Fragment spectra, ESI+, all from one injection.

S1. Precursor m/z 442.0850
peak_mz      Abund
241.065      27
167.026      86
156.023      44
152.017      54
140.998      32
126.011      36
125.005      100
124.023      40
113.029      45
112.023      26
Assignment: Ion C16H20N5O6S2+, likely [M+H]+ of C16H19N5O6S2; structure open. It comes off at 3.0 min.
Annotated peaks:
  241.065 C10H13N2O3S+
  167.026 C5H5N5S+•
  156.023 C5H6N3OS+
  152.017 C7H6NOS+
  124.023 C6H6NS+
  112.023 C5H6NS+

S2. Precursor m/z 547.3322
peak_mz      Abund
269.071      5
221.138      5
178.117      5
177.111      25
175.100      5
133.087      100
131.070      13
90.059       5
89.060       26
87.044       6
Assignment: Ion formula C24H51O13+; adduct and structure open. Class: Organooxygen compounds. It comes off at 3.3 min.
Annotated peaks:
  221.138 C10H21O5+
  177.111 C8H17O4+
  133.087 C6H13O3+
  131.070 C6H11O3+
  89.060 C4H9O2+
  87.044 C4H7O2+

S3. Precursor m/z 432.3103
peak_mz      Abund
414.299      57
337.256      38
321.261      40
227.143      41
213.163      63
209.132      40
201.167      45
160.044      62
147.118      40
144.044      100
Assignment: glycodeoxycholic acid, CC(CCC(=O)NCC(=O)O)C1CCC2C3CCC4CC(O)CCC4(C)C3CC(O)C12C or a close isomer (C26H43NO5, [M+H-H2O]+). Class: Steroids and steroid derivatives. It comes off at 4.8 min.
Annotated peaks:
  414.299 C26H40NO3+ loss of H2O
  321.261 C24H33+ loss of C2H9NO4
  227.143 C16H19O+
  209.132 C16H17+
  144.044 C9H6NO+
Candidates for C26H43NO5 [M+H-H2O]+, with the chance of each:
  glycodeoxycholic acid, CC(CCC(=O)NCC(=O)O)C1CCC2C3CCC4CC(O)CCC4(C)C3CC(O)C12C 0.48
  Glycoursodeoxycholic acid, CC(CCC(=O)NCC(=O)O)C1CCC2C3C(O)CC4CC(O)CCC4(C)C3CCC12C 0.04
  something else 0.48

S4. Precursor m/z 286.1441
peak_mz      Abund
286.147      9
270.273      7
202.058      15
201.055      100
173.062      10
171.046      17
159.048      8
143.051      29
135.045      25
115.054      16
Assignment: Ion formula C17H20NO3+; adduct and structure open. Class: Benzodioxoles. It comes off at 5.5 min.
Annotated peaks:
  286.147 C17H20NO3+ precursor
  201.055 C12H9O3+ loss of C5H11N
  171.046 C11H7O2+ loss of C6H13NO
  143.051 C10H7O+ loss of C7H13NO2
  135.045 C8H7O2+ loss of C9H13NO
  115.054 C9H7+ loss of C8H13NO3

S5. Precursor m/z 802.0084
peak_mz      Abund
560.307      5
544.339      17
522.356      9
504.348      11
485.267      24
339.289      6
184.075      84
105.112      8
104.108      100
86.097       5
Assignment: Not annotated. It comes off at 6.8 min.

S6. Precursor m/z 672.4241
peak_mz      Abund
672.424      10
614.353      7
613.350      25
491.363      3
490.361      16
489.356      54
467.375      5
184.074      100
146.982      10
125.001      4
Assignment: Ion formula C33H64NNaO9P+; adduct and structure open. Class: Glycerophospholipids. It comes off at 7.7 min.
Annotated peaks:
  672.424 C33H64NNaO9P+ precursor
  613.350 C30H55NaO9P+ loss of C3H9N
  467.375 C28H51O5+
  146.982 C2H5NaO4P+

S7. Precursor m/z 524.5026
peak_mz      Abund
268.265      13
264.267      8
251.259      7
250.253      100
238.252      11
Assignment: Ion C33H66NO3+, likely [M+H]+ of C33H65NO3; structure open. Class: Sphingolipids. It comes off at 10.2 min.
Annotated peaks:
  268.265 C17H34NO+
  250.253 C17H32N+

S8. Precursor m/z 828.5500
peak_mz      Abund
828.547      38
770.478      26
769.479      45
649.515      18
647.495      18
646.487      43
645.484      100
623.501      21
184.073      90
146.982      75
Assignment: Ion formula C46H80NNaO8P+; adduct and structure open. Class: Glycerophospholipids. It comes off at 12.2 min.
Annotated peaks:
  828.547 C46H80NNaO8P+ precursor
  770.478 C42H70NNaO8P+ loss of C4H10
  769.479 C43H71NaO8P+ loss of C3H9N
  146.982 C2H5NaO4P+

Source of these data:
Organism: Homo sapiens
MS platform: maXis
Material: plasma
Title: S aureus infection biomarkers
